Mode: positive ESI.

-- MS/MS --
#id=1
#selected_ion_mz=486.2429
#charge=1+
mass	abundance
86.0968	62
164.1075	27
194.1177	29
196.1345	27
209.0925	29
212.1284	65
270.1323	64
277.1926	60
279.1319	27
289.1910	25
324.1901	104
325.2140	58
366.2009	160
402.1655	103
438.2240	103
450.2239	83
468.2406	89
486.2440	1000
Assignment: Likely formula C20H37N3O9 ([M+Na]+, ion C20H37N3NaO9+). Another ion of the same compound would help confirm this. RT 1.4 min.
Peak assignments: 486.2440: C20H37N3NaO9+ (precursor); 438.2240: C19H33N3NaO7+; 325.2140: C17H29N2O4+; 324.1901: C14H27N3NaO4+; 279.1319: C12H20N2NaO4+; 212.1284: C11H18NO3+; 196.1345: C11H18NO2+; 194.1177: C11H16NO2+; 164.1075: C10H14NO+; 86.0968: C5H12N+

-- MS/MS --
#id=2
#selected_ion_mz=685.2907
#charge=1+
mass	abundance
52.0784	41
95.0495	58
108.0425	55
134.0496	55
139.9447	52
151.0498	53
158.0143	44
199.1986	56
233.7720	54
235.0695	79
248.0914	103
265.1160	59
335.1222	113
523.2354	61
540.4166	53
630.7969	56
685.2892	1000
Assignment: Unassigned. RT 2.4 min.

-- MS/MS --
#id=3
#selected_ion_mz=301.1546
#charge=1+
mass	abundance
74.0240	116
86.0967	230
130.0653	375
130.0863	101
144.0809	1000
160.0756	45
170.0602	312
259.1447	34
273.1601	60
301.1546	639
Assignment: The ion is C17H21N2O3+. RT 3.5 min.
Peak assignments: 301.1546: C17H21N2O3+ (precursor); 273.1601: C16H21N2O2+; 170.0602: C11H8NO+; 160.0756: C10H10NO+; 144.0809: C10H10N+; 130.0863: C6H12NO2+; 130.0653: C9H8N+; 86.0967: C5H12N+; 74.0240: C2H4NO2+

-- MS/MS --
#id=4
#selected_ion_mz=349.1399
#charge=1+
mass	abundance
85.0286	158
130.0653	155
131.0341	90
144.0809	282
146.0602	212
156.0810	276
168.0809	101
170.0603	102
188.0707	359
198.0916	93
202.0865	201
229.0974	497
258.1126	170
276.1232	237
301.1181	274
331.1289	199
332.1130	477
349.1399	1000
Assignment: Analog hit: 1-beta-D-Glucopyranosyl-L-tryptophan | NC(Cc1cn(C2OC(CO)C(O)C(O)C2O)c2ccccc12)C(=O)O | [M+H]+ | delta -18.0106 | -H2O. That gives C17H21N2O6+. Treat the relationship as a lead only. RT 1.0 min.
Peak assignments: 349.1399: C17H21N2O6+ (precursor); 332.1130: C17H18NO6+; 276.1232: C15H18NO4+; 258.1126: C15H16NO3+; 229.0974: C13H13N2O2+; 202.0865: C12H12NO2+; 198.0916: C13H12NO+; 188.0707: C11H10NO2+; 170.0603: C11H8NO+; 168.0809: C12H10N+; 156.0810: C11H10N+; 146.0602: C9H8NO+; 144.0809: C10H10N+; 130.0653: C9H8N+; 85.0286: C4H5O2+

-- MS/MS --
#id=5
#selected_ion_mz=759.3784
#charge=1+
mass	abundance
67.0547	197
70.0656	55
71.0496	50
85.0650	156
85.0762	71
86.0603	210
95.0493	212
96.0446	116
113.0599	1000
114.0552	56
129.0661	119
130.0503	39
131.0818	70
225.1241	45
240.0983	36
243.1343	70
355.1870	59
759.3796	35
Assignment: The ion is C33H55N6O14+. RT 2.5 min.
Peak assignments: 759.3796: C33H55N6O14+ (precursor); 225.1241: C11H17N2O3+; 131.0818: C5H11N2O2+; 129.0661: C5H9N2O2+; 114.0552: C5H8NO2+; 113.0599: C6H9O2+; 96.0446: C5H6NO+; 95.0493: C6H7O+; 86.0603: C4H8NO+; 85.0762: C4H9N2+; 85.0650: C5H9O+; 71.0496: C4H7O+; 70.0656: C4H8N+; 67.0547: C5H7+

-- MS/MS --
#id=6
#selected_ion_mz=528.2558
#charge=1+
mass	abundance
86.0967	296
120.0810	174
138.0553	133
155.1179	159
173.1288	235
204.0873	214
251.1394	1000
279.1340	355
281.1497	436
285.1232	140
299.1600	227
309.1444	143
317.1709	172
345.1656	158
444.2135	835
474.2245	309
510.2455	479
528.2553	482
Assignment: Likely formula C24H37N3O10 ([M+H]+, ion C24H38N3O10+). RT 3.2 min.
Peak assignments: 528.2553: C24H38N3O10+ (precursor); 510.2455: C24H36N3O9+; 474.2245: C24H32N3O7+; 444.2135: C23H30N3O6+; 345.1656: C15H25N2O7+; 317.1709: C14H25N2O6+; 309.1444: C15H21N2O5+; 299.1600: C14H23N2O5+; 285.1232: C16H17N2O3+; 281.1497: C14H21N2O4+; 279.1340: C14H19N2O4+; 251.1394: C13H19N2O3+; 204.0873: C8H14NO5+; 173.1288: C8H17N2O2+; 155.1179: C8H15N2O+; 138.0553: C7H8NO2+; 120.0810: C8H10N+; 86.0967: C5H12N+

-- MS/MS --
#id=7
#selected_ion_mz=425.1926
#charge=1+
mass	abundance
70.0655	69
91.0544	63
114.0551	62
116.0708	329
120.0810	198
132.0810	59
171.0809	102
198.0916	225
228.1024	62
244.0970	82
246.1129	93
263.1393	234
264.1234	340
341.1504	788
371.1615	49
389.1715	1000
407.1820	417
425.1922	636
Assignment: Likely formula C20H28N2O8 ([M+H]+, ion C20H29N2O8+). RT 2.4 min.
Peak assignments: 425.1922: C20H29N2O8+ (precursor); 407.1820: C20H27N2O7+; 389.1715: C20H25N2O6+; 371.1615: C20H23N2O5+; 341.1504: C19H21N2O4+; 264.1234: C14H18NO4+; 263.1393: C14H19N2O3+; 246.1129: C14H16NO3+; 244.0970: C14H14NO3+; 228.1024: C14H14NO2+; 198.0916: C13H12NO+; 171.0809: C12H11O+; 132.0810: C9H10N+; 120.0810: C8H10N+; 116.0708: C5H10NO2+; 114.0551: C5H8NO2+; 91.0544: C7H7+; 70.0655: C4H8N+
Chance of each structure for C20H28N2O8 [M+H]+: O=C(CNC(Cc1ccccc1)C(=O)N1CCCC1C(=O)O)C(O)C(O)C(O)CO (in silico), p=11%; O=C(O)C1CCCN1C(=O)C(Cc1ccccc1)NCC1(O)OC(CO)C(O)C1O (in silico), p=4%; other, p=85%

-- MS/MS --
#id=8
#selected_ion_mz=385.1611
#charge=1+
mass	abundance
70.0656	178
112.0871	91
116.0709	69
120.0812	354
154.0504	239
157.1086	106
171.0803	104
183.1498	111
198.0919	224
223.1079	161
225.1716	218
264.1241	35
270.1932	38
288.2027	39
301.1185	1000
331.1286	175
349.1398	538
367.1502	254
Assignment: Likely formula C17H24N2O8 ([M+H]+, ion C17H25N2O8+). RT 0.7 min.
Peak assignments: 367.1502: C17H23N2O7+; 349.1398: C17H21N2O6+; 331.1286: C17H19N2O5+; 301.1185: C16H17N2O4+; 223.1079: C11H15N2O3+; 198.0919: C13H12NO+; 183.1498: C10H19N2O+; 171.0803: C12H11O+; 154.0504: C7H8NO3+; 120.0812: C8H10N+; 116.0709: C5H10NO2+; 70.0656: C4H8N+
Chance of each structure for C17H24N2O8 [M+H]+: O=C(O)CNC(=O)C(Cc1ccccc1)NCC(=O)C(O)C(O)C(O)CO (in silico), p=7%; O=C(O)CNC(=O)C(Cc1ccccc1)NCC1(O)OC(CO)C(O)C1O (in silico), p=3%; other, p=90%

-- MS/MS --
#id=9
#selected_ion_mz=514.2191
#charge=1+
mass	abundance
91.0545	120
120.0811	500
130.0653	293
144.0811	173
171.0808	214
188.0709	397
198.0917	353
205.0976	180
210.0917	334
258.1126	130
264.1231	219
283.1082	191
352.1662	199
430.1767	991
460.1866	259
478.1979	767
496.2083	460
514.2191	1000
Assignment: Likely formula C26H31N3O8 ([M+H]+, ion C26H32N3O8+). Class: Carboxylic acids and derivatives. RT 3.4 min.
Peak assignments: 514.2191: C26H32N3O8+ (precursor); 496.2083: C26H30N3O7+; 478.1979: C26H28N3O6+; 460.1866: C26H26N3O5+; 430.1767: C25H24N3O4+; 352.1662: C20H22N3O3+; 283.1082: C16H15N2O3+; 264.1231: C14H18NO4+; 258.1126: C15H16NO3+; 210.0917: C14H12NO+; 205.0976: C11H13N2O2+; 198.0917: C13H12NO+; 188.0709: C11H10NO2+; 171.0808: C12H11O+; 144.0811: C10H10N+; 130.0653: C9H8N+; 120.0811: C8H10N+; 91.0545: C7H7+
Chance of each structure for C26H31N3O8 [M+H]+: O=C(O)C(Cc1c[nH]c2ccccc12)NC(=O)C(Cc1ccccc1)NCC(=O)C(O)C(O)C(O)CO (in silico), p=15%; other, p=85%

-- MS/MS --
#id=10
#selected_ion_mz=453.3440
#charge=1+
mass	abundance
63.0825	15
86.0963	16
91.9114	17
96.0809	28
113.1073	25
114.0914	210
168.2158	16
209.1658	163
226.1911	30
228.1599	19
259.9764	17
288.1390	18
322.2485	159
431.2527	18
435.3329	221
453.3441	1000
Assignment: The ion is C24H45N4O4+. RT 3.1 min.
Peak assignments: 453.3441: C24H45N4O4+ (precursor); 435.3329: C24H43N4O3+; 322.2485: C18H32N3O2+; 228.1599: C12H22NO3+; 226.1911: C12H24N3O+; 209.1658: C12H21N2O+; 114.0914: C6H12NO+; 113.1073: C6H13N2+; 96.0809: C6H10N+; 86.0963: C5H12N+

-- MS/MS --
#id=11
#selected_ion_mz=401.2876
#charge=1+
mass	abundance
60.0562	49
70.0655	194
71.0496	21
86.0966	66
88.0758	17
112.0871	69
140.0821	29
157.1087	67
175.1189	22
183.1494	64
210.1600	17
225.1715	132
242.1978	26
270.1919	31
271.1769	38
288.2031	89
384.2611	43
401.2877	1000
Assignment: The ion is C18H37N6O4+. RT 1.7 min.
Peak assignments: 401.2877: C18H37N6O4+ (precursor); 384.2611: C18H34N5O4+; 288.2031: C12H26N5O3+; 271.1769: C12H23N4O3+; 270.1919: C12H24N5O2+; 242.1978: C11H24N5O+; 225.1715: C11H21N4O+; 210.1600: C11H20N3O+; 183.1494: C10H19N2O+; 175.1189: C6H15N4O2+; 157.1087: C6H13N4O+; 140.0821: C6H10N3O+; 112.0871: C5H10N3+; 88.0758: C4H10NO+; 86.0966: C5H12N+; 71.0496: C4H7O+; 70.0655: C4H8N+

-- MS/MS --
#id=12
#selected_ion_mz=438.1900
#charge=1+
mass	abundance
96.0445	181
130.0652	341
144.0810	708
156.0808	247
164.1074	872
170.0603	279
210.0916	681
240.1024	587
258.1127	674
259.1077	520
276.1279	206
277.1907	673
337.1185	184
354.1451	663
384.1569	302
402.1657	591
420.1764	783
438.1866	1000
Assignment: Likely formula C20H27N3O8 ([M+H]+, ion C20H28N3O8+). Class: Carboxylic acids and derivatives. RT 1.4 min.
Peak assignments: 438.1866: C20H28N3O8+ (precursor); 420.1764: C20H26N3O7+; 402.1657: C20H24N3O6+; 384.1569: C20H22N3O5+; 354.1451: C19H20N3O4+; 337.1185: C19H17N2O4+; 277.1907: C16H25N2O2+; 259.1077: C14H15N2O3+; 258.1127: C15H16NO3+; 240.1024: C15H14NO2+; 210.0916: C14H12NO+; 170.0603: C11H8NO+; 164.1074: C10H14NO+; 156.0808: C11H10N+; 144.0810: C10H10N+; 130.0652: C9H8N+; 96.0445: C5H6NO+

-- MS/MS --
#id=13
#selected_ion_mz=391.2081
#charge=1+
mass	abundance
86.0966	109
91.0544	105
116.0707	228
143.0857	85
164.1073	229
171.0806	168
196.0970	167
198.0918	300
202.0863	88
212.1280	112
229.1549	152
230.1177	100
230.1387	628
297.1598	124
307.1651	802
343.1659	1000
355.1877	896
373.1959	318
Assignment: Likely formula C17H30N2O8 ([M+H]+, ion C17H31N2O8+). Class: Carboxylic acids and derivatives. RT 1.6 min.
Peak assignments: 373.1959: C17H29N2O7+; 355.1877: C17H27N2O6+; 307.1651: C16H23N2O4+; 230.1387: C11H20NO4+; 230.1177: C14H16NO2+; 229.1549: C11H21N2O3+; 212.1280: C11H18NO3+; 202.0863: C12H12NO2+; 198.0918: C13H12NO+; 196.0970: C10H14NO3+; 171.0806: C12H11O+; 164.1073: C10H14NO+; 143.0857: C11H11+; 116.0707: C5H10NO2+; 91.0544: C7H7+; 86.0966: C5H12N+
Chance of each structure for C17H30N2O8 [M+H]+: CC(C)CC(NCC(=O)C(O)C(O)C(O)CO)C(=O)N1CCCC1C(=O)O (in silico), p=15%; other, p=85%

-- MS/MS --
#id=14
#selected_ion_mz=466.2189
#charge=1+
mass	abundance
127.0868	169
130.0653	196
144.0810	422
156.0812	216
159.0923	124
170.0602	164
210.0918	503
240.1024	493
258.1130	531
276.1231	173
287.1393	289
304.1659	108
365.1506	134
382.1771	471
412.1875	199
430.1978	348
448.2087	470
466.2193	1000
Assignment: Likely formula C22H31N3O8 ([M+H]+, ion C22H32N3O8+). RT 2.1 min.
Peak assignments: 466.2193: C22H32N3O8+ (precursor); 448.2087: C22H30N3O7+; 430.1978: C22H28N3O6+; 412.1875: C22H26N3O5+; 382.1771: C21H24N3O4+; 365.1506: C21H21N2O4+; 304.1659: C16H22N3O3+; 287.1393: C16H19N2O3+; 276.1231: C15H18NO4+; 258.1130: C15H16NO3+; 240.1024: C15H14NO2+; 210.0918: C14H12NO+; 170.0602: C11H8NO+; 159.0923: C10H11N2+; 156.0812: C11H10N+; 144.0810: C10H10N+; 130.0653: C9H8N+; 127.0868: C6H11N2O+

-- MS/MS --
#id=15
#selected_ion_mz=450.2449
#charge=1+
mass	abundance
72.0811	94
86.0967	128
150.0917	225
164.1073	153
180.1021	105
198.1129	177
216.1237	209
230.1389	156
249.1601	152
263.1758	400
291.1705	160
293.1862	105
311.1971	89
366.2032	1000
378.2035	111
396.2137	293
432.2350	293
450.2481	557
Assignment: Likely formula C19H35N3O9 ([M+H]+, ion C19H36N3O9+). RT 0.6 min.
Peak assignments: 450.2481: C19H36N3O9+ (precursor); 432.2350: C19H34N3O8+; 396.2137: C19H30N3O6+; 378.2035: C19H28N3O5+; 366.2032: C18H28N3O5+; 311.1971: C16H27N2O4+; 293.1862: C16H25N2O3+; 291.1705: C16H23N2O3+; 230.1389: C11H20NO4+; 216.1237: C10H18NO4+; 198.1129: C10H16NO3+; 180.1021: C10H14NO2+; 164.1073: C10H14NO+; 150.0917: C9H12NO+; 86.0967: C5H12N+; 72.0811: C4H10N+

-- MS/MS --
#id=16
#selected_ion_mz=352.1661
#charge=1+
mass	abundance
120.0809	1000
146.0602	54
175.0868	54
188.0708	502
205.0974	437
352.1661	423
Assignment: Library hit: H-phe-trp-oh; C20H21N3O3; [M+H]+; c1cccc2[nH]cc(CC(NC(=O)C(N)Cc3ccccc3)C(=O)O)c12. RT 3.6 min.
Peak assignments: 352.1661: C20H22N3O3+ (precursor); 205.0974: C11H13N2O2+; 188.0708: C11H10NO2+; 175.0868: C10H11N2O+; 146.0602: C9H8NO+; 120.0809: C8H10N+ phenylalanine immonium

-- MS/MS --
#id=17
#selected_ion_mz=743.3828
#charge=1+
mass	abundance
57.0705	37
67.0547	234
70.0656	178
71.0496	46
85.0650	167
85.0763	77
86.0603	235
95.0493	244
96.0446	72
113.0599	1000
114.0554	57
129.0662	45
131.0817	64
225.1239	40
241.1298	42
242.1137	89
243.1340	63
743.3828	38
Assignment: The ion is C33H55N6O13+. RT 2.5 min.
Peak assignments: 743.3828: C33H55N6O13+ (precursor); 242.1137: C10H16N3O4+; 225.1239: C11H17N2O3+; 131.0817: C5H11N2O2+; 129.0662: C5H9N2O2+; 114.0554: C5H8NO2+; 113.0599: C6H9O2+; 96.0446: C5H6NO+; 95.0493: C6H7O+; 86.0603: C4H8NO+; 85.0763: C4H9N2+; 85.0650: C5H9O+; 71.0496: C4H7O+; 70.0656: C4H8N+; 67.0547: C5H7+

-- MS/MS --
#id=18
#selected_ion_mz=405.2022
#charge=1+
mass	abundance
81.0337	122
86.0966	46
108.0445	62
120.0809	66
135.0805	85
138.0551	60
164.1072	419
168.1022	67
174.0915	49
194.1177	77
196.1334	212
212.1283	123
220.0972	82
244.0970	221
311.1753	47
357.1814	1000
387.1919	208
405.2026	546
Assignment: The ion is C21H29N2O6+. RT 2.9 min.
Peak assignments: 405.2026: C21H29N2O6+ (precursor); 387.1919: C21H27N2O5+; 357.1814: C20H25N2O4+; 311.1753: C19H23N2O2+; 244.0970: C14H14NO3+; 220.0972: C12H14NO3+; 212.1283: C11H18NO3+; 196.1334: C11H18NO2+; 194.1177: C11H16NO2+; 174.0915: C11H12NO+; 168.1022: C9H14NO2+; 164.1072: C10H14NO+; 138.0551: C7H8NO2+; 135.0805: C9H11O+; 120.0809: C8H10N+; 108.0445: C6H6NO+; 86.0966: C5H12N+; 81.0337: C5H5O+

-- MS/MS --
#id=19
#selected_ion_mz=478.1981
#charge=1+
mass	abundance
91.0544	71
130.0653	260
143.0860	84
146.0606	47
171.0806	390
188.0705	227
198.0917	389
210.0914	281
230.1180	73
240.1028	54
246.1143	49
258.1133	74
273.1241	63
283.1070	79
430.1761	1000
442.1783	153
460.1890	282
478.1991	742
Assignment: The ion is C26H28N3O6+. RT 3.4 min.
Peak assignments: 478.1991: C26H28N3O6+ (precursor); 460.1890: C26H26N3O5+; 442.1783: C26H24N3O4+; 430.1761: C25H24N3O4+; 283.1070: C16H15N2O3+; 273.1241: C15H17N2O3+; 258.1133: C15H16NO3+; 246.1143: C14H16NO3+; 240.1028: C15H14NO2+; 230.1180: C14H16NO2+; 210.0914: C14H12NO+; 198.0917: C13H12NO+; 188.0705: C11H10NO2+; 171.0806: C12H11O+; 146.0606: C9H8NO+; 143.0860: C11H11+; 130.0653: C9H8N+; 91.0544: C7H7+

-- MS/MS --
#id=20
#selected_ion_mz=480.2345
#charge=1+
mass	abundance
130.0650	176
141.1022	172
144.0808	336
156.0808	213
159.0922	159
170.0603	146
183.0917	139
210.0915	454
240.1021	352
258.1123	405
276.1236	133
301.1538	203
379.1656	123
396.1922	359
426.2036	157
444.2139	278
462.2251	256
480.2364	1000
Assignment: Likely formula C23H33N3O8 ([M+H]+, ion C23H34N3O8+). Class: Carboxylic acids and derivatives. RT 3.4 min.
Peak assignments: 480.2364: C23H34N3O8+ (precursor); 462.2251: C23H32N3O7+; 444.2139: C23H30N3O6+; 426.2036: C23H28N3O5+; 396.1922: C22H26N3O4+; 379.1656: C22H23N2O4+; 301.1538: C17H21N2O3+; 276.1236: C15H18NO4+; 258.1123: C15H16NO3+; 240.1021: C15H14NO2+; 210.0915: C14H12NO+; 183.0917: C12H11N2+; 170.0603: C11H8NO+; 159.0922: C10H11N2+; 156.0808: C11H10N+; 144.0808: C10H10N+; 141.1022: C7H13N2O+; 130.0650: C9H8N+

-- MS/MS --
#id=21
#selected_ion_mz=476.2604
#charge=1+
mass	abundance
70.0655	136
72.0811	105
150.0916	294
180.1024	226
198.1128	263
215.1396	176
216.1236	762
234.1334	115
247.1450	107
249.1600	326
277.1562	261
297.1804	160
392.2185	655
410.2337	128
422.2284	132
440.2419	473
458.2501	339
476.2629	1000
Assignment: Likely formula C21H37N3O9 ([M+H]+, ion C21H38N3O9+). RT 1.3 min.
Peak assignments: 476.2629: C21H38N3O9+ (precursor); 458.2501: C21H36N3O8+; 440.2419: C21H34N3O7+; 422.2284: C21H32N3O6+; 392.2185: C20H30N3O5+; 297.1804: C15H25N2O4+; 249.1600: C14H21N2O2+; 247.1450: C14H19N2O2+; 234.1334: C10H20NO5+; 216.1236: C10H18NO4+; 215.1396: C10H19N2O3+; 198.1128: C10H16NO3+; 180.1024: C10H14NO2+; 150.0916: C9H12NO+; 72.0811: C4H10N+; 70.0655: C4H8N+

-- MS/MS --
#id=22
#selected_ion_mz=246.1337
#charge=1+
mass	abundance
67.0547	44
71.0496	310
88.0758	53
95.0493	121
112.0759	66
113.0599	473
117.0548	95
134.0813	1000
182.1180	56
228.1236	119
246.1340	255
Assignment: Likely formula C11H19NO5 ([M+H]+, ion C11H20NO5+). RT 1.2 min.
Peak assignments: 246.1340: C11H20NO5+ (precursor); 228.1236: C11H18NO4+; 182.1180: C10H16NO2+; 134.0813: C5H12NO3+; 117.0548: C5H9O3+; 113.0599: C6H9O2+; 112.0759: C6H10NO+; 95.0493: C6H7O+; 88.0758: C4H10NO+; 71.0496: C4H7O+; 67.0547: C5H7+
Chance of each structure for C11H19NO5 [M+H]+: CC(=CC(=O)NCCCC(O)C(=O)O)CCO (in silico), p=16%; other, p=84%

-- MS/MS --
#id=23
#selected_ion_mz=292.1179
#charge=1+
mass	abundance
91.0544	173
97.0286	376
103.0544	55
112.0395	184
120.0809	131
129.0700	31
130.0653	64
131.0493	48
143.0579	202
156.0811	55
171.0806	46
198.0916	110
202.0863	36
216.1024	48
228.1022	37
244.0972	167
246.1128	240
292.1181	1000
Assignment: Tentative composition C15H18NO5+. RT 0.6 min.
Peak assignments: 292.1181: C15H18NO5+ (precursor); 246.1128: C14H16NO3+; 244.0972: C14H14NO3+; 228.1022: C14H14NO2+; 216.1024: C13H14NO2+; 202.0863: C12H12NO2+; 198.0916: C13H12NO+; 171.0806: C12H11O+; 156.0811: C11H10N+; 131.0493: C9H7O+; 130.0653: C9H8N+; 129.0700: C10H9+; 120.0809: C8H10N+; 112.0395: C5H6NO2+; 103.0544: C8H7+; 97.0286: C5H5O2+; 91.0544: C7H7+

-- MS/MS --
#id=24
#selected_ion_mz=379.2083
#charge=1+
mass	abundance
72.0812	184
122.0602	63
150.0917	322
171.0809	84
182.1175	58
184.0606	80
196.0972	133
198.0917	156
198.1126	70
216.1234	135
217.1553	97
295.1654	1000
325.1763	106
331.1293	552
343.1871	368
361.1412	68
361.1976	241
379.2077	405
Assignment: Likely formula C16H30N2O8 ([M+H]+, ion C16H31N2O8+). Class: Carboxylic acids and derivatives. RT 0.6 min.
Peak assignments: 379.2077: C16H31N2O8+ (precursor); 361.1976: C16H29N2O7+; 343.1871: C16H27N2O6+; 325.1763: C16H25N2O5+; 295.1654: C15H23N2O4+; 217.1553: C10H21N2O3+; 216.1234: C10H18NO4+; 198.1126: C10H16NO3+; 198.0917: C13H12NO+; 196.0972: C10H14NO3+; 184.0606: C8H10NO4+; 182.1175: C10H16NO2+; 171.0809: C12H11O+; 150.0917: C9H12NO+; 122.0602: C7H8NO+; 72.0812: C4H10N+
Chance of each structure for C16H30N2O8 [M+H]+: CC(C)C(NC(=O)C(NCC(=O)C(O)C(O)C(O)CO)C(C)C)C(=O)O (in silico), p=15%; CC(C)C(NC(=O)C(NCC1(O)OCC(O)C(O)C1O)C(C)C)C(=O)O (in silico), p=4%; other, p=81%

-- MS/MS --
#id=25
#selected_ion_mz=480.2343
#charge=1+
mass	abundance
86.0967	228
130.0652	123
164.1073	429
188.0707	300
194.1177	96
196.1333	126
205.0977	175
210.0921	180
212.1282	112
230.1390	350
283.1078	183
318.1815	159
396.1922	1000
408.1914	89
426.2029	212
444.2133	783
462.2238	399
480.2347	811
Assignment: Likely formula C23H33N3O8 ([M+H]+, ion C23H34N3O8+). RT 3.0 min.
Peak assignments: 480.2347: C23H34N3O8+ (precursor); 462.2238: C23H32N3O7+; 444.2133: C23H30N3O6+; 426.2029: C23H28N3O5+; 408.1914: C23H26N3O4+; 396.1922: C22H26N3O4+; 318.1815: C17H24N3O3+; 230.1390: C11H20NO4+; 212.1282: C11H18NO3+; 210.0921: C14H12NO+; 205.0977: C11H13N2O2+; 196.1333: C11H18NO2+; 194.1177: C11H16NO2+; 188.0707: C11H10NO2+; 164.1073: C10H14NO+; 130.0652: C9H8N+; 86.0967: C5H12N+
Chance of each structure for C23H33N3O8 [M+H]+: CC(C)CC(NCC(=O)C(O)C(O)C(O)CO)C(=O)NC(Cc1c[nH]c2ccccc12)C(=O)O (in silico), p=12%; other, p=88%

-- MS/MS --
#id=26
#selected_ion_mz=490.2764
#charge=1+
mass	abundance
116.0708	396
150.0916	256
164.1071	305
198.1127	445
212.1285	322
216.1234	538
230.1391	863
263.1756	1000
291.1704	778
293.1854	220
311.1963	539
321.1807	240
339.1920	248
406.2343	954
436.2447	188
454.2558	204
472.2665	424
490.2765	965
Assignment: Likely formula C22H39N3O9 ([M+H]+, ion C22H40N3O9+). RT 1.9 min.
Peak assignments: 490.2765: C22H40N3O9+ (precursor); 472.2665: C22H38N3O8+; 454.2558: C22H36N3O7+; 436.2447: C22H34N3O6+; 406.2343: C21H32N3O5+; 339.1920: C17H27N2O5+; 311.1963: C16H27N2O4+; 293.1854: C16H25N2O3+; 263.1756: C15H23N2O2+; 230.1391: C11H20NO4+; 216.1234: C10H18NO4+; 212.1285: C11H18NO3+; 198.1127: C10H16NO3+; 164.1071: C10H14NO+; 150.0916: C9H12NO+; 116.0708: C5H10NO2+

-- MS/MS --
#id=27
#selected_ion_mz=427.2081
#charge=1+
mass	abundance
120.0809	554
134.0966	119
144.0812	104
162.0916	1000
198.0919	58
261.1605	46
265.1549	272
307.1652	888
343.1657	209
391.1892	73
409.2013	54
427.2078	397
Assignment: Likely formula C20H30N2O8 ([M+H]+, ion C20H31N2O8+). Class: Carboxylic acids and derivatives. RT 3.4 min.
Peak assignments: 427.2078: C20H31N2O8+ (precursor); 409.2013: C20H29N2O7+; 391.1892: C20H27N2O6+; 343.1657: C19H23N2O4+; 307.1652: C16H23N2O4+; 265.1549: C14H21N2O3+; 261.1605: C15H21N2O2+; 198.0919: C13H12NO+; 162.0916: C10H12NO+; 144.0812: C10H10N+; 134.0966: C9H12N+; 120.0809: C8H10N+

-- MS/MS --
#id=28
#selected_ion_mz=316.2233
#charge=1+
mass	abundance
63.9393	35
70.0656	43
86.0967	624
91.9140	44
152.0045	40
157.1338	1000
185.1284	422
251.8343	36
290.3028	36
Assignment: Likely formula C15H29N3O4 ([M+H]+, ion C15H30N3O4+). RT 2.8 min.
Peak assignments: 185.1284: C9H17N2O2+; 157.1338: C8H17N2O+; 86.0967: C5H12N+; 70.0656: C4H8N+
Chance of each structure for C15H29N3O4 [M+H]+: Ala-Ile-Ile, CCC(C)C(NC(=O)C(NC(=O)C(C)N)C(C)CC)C(=O)O, p=8%; Ala-Ile-Leu, CCC(C)C(NC(=O)C(C)N)C(=O)NC(CC(C)C)C(=O)O, p=6%; Ala-Leu-Ile, CCC(C)C(NC(=O)C(CC(C)C)NC(=O)C(C)N)C(=O)O, p=5%; Ala-Leu-Leu, CC(C)CC(NC(=O)C(CC(C)C)NC(=O)C(C)N)C(=O)O, p=3%; other, p=78%

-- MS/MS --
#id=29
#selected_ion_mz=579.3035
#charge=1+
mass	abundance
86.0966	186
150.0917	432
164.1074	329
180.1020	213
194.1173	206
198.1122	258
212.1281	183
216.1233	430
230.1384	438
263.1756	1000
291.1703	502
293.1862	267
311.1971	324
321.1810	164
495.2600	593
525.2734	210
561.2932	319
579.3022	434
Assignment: Likely formula C28H42N4O9 ([M+H]+, ion C28H43N4O9+). RT 3.7 min.
Peak assignments: 579.3022: C28H43N4O9+ (precursor); 561.2932: C28H41N4O8+; 525.2734: C28H37N4O6+; 321.1810: C17H25N2O4+; 311.1971: C16H27N2O4+; 293.1862: C16H25N2O3+; 291.1703: C16H23N2O3+; 263.1756: C15H23N2O2+; 230.1384: C11H20NO4+; 216.1233: C10H18NO4+; 212.1281: C11H18NO3+; 198.1122: C10H16NO3+; 194.1173: C11H16NO2+; 180.1020: C10H14NO2+; 164.1074: C10H14NO+; 150.0917: C9H12NO+; 86.0966: C5H12N+

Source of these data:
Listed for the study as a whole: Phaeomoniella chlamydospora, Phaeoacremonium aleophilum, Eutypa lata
Acquired on: Q Exactive
Sample metadata: material: fungal culture extract
Study: Fungal Siderophores
Tags: Wine, Fungus, Siderophore
